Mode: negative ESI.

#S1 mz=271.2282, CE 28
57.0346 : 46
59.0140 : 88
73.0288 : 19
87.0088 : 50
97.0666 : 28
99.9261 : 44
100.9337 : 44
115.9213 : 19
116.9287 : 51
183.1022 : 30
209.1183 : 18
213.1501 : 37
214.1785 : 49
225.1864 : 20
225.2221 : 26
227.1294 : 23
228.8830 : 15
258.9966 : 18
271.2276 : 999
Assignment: Assigned ions: 213.1501 C12H21O3-, 87.0088 C3H3O3-, 59.0140 C2H3O2-, 57.0346 C3H5O-. The ion is C16H31O3-. Confidence 0.92. Elutes at 3.5 min.

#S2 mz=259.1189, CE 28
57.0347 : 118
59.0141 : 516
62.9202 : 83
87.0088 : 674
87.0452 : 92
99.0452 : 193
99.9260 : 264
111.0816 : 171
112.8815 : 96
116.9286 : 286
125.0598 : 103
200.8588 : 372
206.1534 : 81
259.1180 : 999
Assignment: Fragment formulas: 87.0088 C3H3O3-, 59.0141 C2H3O2-. The ion is C12H19O6-. Confidence 0.96. Elutes at 3.5 min.

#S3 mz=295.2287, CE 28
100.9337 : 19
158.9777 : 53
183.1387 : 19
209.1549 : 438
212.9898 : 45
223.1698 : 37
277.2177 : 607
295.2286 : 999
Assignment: Main product ions: 277.2177 C18H29O2-, 223.1698 C14H23O2-, 209.1549 C13H21O2-. The ion is C18H31O3-. Likely class: Fatty Acyls. Confidence 1.00. Elutes at 3.6 min.

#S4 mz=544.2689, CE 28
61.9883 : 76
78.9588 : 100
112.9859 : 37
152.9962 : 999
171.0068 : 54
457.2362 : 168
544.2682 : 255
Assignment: Fragment formulas: 457.2362 C23H38O7P-, 152.9962 C3H6O5P-, 78.9588 O3P-. The ion is C26H43NO9P-. Likely class: Glycerophospholipids. Confidence 1.00. Elutes at 3.6 min.

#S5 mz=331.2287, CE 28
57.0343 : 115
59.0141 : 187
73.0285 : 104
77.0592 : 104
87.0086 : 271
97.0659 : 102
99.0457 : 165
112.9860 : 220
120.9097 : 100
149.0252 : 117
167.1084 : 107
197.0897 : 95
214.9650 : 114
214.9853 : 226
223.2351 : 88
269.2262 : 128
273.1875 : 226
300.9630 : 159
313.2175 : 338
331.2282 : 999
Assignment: Peaks explained: 313.2175 C21H29O2-, 273.1875 C18H25O2-, 149.0252 C8H5O3-, 99.0457 C5H7O2-, 87.0086 C3H3O3-, 59.0141 C2H3O2-. The ion is C21H31O3-. Confidence 0.97. Elutes at 3.6 min.
Chance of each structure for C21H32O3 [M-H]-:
- oxymetholone, CC12CC(=CO)C(=O)CC1CCC1C2CCC2(C)C1CCC2(C)O (39%)
- something else (61%)

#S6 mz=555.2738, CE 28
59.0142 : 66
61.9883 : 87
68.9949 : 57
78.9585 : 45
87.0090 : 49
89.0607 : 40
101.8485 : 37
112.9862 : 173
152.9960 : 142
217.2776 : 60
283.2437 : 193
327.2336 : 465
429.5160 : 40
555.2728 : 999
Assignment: Main product ions: 327.2336 C22H31O2-, 283.2437 C21H31-, 152.9960 C3H6O5P-, 59.0142 C2H3O2-. The ion is C28H44O9P-. Likely class: Glycerophospholipids. Confidence 0.99. Elutes at 3.6 min.

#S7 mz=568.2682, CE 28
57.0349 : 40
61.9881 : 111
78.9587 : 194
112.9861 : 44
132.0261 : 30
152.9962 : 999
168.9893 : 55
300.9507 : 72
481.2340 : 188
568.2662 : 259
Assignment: Assigned ions: 152.9962 C3H6O5P-, 78.9587 O3P-. The ion is C28H43NO9P-. Likely class: Glycerophospholipids. Confidence 1.00. Elutes at 3.7 min.

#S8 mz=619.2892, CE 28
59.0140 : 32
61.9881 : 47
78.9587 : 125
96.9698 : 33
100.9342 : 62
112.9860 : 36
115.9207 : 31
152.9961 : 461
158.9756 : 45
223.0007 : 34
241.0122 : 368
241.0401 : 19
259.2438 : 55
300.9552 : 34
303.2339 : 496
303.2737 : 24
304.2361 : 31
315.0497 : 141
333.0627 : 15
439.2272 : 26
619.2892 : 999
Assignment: Peaks explained: 303.2339 C20H31O2-, 152.9961 C3H6O5P-. Level 3: LPI 20:4 | C29H49O12P | [M-H]-. Elutes at 3.7 min.

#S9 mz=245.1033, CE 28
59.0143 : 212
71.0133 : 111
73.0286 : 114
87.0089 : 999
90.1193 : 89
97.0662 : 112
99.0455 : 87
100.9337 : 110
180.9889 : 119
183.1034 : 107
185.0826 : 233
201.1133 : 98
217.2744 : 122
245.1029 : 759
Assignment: Main product ions: 185.0826 C9H13O4-, 87.0089 C3H3O3-, 73.0286 C3H5O2-, 59.0143 C2H3O2-. The ion is C11H17O6-. Confidence 1.00. Elutes at 3.7 min.

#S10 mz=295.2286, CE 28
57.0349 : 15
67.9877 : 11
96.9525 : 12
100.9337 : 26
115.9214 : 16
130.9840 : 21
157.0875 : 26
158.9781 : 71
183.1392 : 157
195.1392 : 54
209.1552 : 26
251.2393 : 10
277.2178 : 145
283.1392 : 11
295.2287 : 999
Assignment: Fragment formulas: 277.2178 C18H29O2-, 209.1552 C13H21O2-, 195.1392 C12H19O2-, 183.1392 C11H19O2-. The ion is C18H31O3-. Likely class: Fatty Acyls. Confidence 1.00. Elutes at 3.7 min.

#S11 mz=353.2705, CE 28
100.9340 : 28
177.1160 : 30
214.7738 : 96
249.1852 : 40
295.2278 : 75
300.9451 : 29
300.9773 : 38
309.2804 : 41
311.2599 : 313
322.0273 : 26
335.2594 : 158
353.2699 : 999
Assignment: Fragment formulas: 335.2594 C21H35O3-, 311.2599 C19H35O3-, 309.2804 C20H37O2-, 295.2278 C18H31O3-. The ion is C21H37O4-. Confidence 1.00. Elutes at 3.7 min.

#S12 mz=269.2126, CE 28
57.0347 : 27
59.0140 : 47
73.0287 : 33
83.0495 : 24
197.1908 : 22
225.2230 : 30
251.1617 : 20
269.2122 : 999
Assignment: Fragment formulas: 225.2230 C15H29O-, 73.0287 C3H5O2-, 59.0140 C2H3O2-. Ion C16H29O3-, likely [M-H]- of C16H30O3; structure open. Likely class: Fatty Acyls. Confidence 0.93. Elutes at 3.7 min.
Chance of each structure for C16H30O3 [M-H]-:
- 16-oxohexadecanoic acid, O=CCCCCCCCCCCCCCCC(=O)O (17%)
- 15-oxo-hexadecanoic acid, CC(=O)CCCCCCCCCCCCCC(=O)O (7%)
- 14-oxohexadecanoic acid, CCC(=O)CCCCCCCCCCCCC(=O)O (6%)
- 11-Oxohexadecanoic acid, CCCCCC(=O)CCCCCCCCCC(=O)O (5%)
- 4-keto palmitic acid, CCCCCCCCCCCCC(=O)CCC(=O)O (3%)
- something else (62%)

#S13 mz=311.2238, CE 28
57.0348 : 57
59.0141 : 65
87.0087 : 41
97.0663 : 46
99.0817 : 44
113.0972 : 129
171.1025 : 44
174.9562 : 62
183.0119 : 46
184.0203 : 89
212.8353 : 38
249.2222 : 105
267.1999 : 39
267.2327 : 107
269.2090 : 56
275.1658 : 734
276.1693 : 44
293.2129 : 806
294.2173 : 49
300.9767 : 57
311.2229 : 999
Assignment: Main product ions: 293.2129 C18H29O3-, 267.2327 C17H31O2-, 249.2222 C17H29O-, 113.0972 C7H13O-. Ion C18H31O4-, likely [M-H]- of C18H32O4; structure open. Likely class: Fatty Acyls. Confidence 0.93. Elutes at 3.8 min.

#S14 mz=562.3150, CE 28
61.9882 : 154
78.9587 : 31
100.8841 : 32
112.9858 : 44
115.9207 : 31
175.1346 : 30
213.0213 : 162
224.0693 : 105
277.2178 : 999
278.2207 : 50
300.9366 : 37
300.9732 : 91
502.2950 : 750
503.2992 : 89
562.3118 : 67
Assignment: Peaks explained: 502.2950 C25H45NO7P-, 277.2178 C18H29O2-. lysophosphatidylcholine; LPC 18:3; C26H48NO7P; [M+HCOO]-. Elutes at 3.8 min.

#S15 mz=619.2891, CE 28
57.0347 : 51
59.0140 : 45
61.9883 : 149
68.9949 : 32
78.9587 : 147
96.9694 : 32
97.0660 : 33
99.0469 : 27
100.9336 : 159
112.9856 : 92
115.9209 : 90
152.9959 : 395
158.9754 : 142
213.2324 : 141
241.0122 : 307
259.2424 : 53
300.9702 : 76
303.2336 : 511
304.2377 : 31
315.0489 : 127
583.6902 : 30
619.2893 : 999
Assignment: Assigned ions: 303.2336 C20H31O2-, 241.0122 C6H10O8P-, 152.9959 C3H6O5P-, 78.9587 O3P-. LPI 20:4, C29H49O12P, [M-H]-; lysophosphatidylinositol by its class-specific fragments. The chain is known only by its carbons and double bonds. Elutes at 3.8 min.

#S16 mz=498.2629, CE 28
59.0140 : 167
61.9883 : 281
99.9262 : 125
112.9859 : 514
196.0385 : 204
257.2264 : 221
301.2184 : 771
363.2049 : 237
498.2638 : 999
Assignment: Fragment formulas: 301.2184 C20H29O2-, 196.0385 C5H11NO5P-. Level 3: LPE 20:5 | C25H42NO7P | [M-H]-. Double-bond position and branching are not determined. Elutes at 3.8 min.

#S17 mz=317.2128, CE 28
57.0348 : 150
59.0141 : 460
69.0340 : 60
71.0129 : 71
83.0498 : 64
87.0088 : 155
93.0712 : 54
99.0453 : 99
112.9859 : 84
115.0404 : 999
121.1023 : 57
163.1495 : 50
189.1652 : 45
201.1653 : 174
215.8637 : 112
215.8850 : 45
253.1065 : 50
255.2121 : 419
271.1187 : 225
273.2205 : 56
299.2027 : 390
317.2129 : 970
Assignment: Fragment formulas: 299.2027 C20H27O2-, 255.2121 C19H27-, 201.1653 C15H21-, 115.0404 C5H7O3-, 87.0088 C3H3O3-, 59.0141 C2H3O2-. The ion is C20H29O3-. Likely class: Fatty Acyls. Confidence 1.00. Elutes at 3.8 min.

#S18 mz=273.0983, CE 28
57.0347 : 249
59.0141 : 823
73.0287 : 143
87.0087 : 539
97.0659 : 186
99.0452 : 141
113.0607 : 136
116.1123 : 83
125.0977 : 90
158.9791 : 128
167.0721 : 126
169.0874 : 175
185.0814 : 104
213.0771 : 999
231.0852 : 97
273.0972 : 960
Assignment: Peaks explained: 213.0771 C10H13O5-, 87.0087 C3H3O3-, 59.0141 C2H3O2-. The ion is C12H17O7-. Confidence 0.99. Elutes at 3.8 min.

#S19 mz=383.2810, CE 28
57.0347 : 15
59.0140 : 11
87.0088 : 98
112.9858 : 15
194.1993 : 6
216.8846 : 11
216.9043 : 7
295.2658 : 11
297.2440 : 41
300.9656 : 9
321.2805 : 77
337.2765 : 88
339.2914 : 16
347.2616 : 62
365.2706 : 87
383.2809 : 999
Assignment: Main product ions: 365.2706 C22H37O4-, 339.2914 C21H39O3-, 337.2765 C21H37O3-, 321.2805 C21H37O2-, 297.2440 C18H33O3-, 87.0088 C3H3O3-. The ion is C22H39O5-. Likely class: Fatty Acyls. Confidence 1.00. Elutes at 3.8 min.

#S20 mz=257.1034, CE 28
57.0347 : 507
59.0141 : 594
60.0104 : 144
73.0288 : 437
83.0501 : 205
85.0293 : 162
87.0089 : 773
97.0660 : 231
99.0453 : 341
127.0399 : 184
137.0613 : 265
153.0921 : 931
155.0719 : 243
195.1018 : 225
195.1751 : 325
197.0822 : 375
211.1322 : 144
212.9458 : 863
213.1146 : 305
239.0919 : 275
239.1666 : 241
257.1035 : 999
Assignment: Fragments: 197.0822 C10H13O4-, 153.0921 C9H13O2-, 87.0089 C3H3O3-, 73.0288 C3H5O2-, 59.0141 C2H3O2-, 57.0347 C3H5O-. The ion is C12H17O6-. Confidence 0.99. Elutes at 3.8 min.

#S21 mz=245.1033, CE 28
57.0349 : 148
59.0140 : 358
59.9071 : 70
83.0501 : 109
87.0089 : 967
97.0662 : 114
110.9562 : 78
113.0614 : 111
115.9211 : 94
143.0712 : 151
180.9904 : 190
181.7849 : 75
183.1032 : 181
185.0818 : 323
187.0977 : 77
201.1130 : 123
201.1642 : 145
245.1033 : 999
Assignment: Fragment formulas: 185.0818 C9H13O4-, 183.1032 C10H15O3-, 143.0712 C7H11O3-, 87.0089 C3H3O3-, 59.0140 C2H3O2-, 57.0349 C3H5O-. The ion is C11H17O6-. Confidence 1.00. Elutes at 3.8 min.

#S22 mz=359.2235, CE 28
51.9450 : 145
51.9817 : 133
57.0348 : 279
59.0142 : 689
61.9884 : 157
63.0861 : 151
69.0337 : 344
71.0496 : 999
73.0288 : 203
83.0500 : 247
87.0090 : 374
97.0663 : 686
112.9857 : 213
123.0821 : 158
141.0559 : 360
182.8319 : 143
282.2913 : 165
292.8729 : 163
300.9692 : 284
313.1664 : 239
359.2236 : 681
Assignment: Fragments: 71.0496 C4H7O-, 59.0142 C2H3O2-. The ion is C22H31O4-. Confidence 0.94. Elutes at 3.8 min.

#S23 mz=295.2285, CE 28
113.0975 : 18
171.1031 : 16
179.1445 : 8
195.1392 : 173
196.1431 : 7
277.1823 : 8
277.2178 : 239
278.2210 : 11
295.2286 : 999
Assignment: Fragments: 277.2178 C18H29O2-, 195.1392 C12H19O2-. The ion is C18H31O3-. Likely class: Fatty Acyls. Confidence 1.00. Elutes at 3.8 min.

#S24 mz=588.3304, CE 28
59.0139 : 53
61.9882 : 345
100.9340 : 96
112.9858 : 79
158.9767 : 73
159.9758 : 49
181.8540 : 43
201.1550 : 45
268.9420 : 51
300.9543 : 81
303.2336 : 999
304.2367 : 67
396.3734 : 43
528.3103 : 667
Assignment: Fragment formulas: 528.3103 C27H47NO7P-, 303.2336 C20H31O2-, 59.0139 C2H3O2-. Level 3: LPC 20:4 | C28H50NO7P | [M+HCOO]-. Double-bond position and branching are not determined. Elutes at 3.9 min.

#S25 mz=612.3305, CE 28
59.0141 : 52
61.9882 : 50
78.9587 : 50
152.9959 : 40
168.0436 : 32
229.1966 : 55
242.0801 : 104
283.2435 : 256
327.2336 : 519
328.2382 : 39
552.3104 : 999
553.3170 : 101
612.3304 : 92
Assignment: Level 3: LPC 22:6 | C30H50NO7P | [M+HCOO]-. The chain is known only by its carbons and double bonds. Elutes at 3.9 min.

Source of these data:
Sample origin: Mus musculus
MS platform: Thermo Q Exactive HF hybrid Orbitrap
Preparation in this study: Liver homogenised in PBS, SPLASH internal standards, Bligh-Dyer extraction, resuspended in methanol:chloroform 9:1; Vanquish UHPLC with Q Exactive HF, data-dependent acquisition, positive and negative ESI.
Sample: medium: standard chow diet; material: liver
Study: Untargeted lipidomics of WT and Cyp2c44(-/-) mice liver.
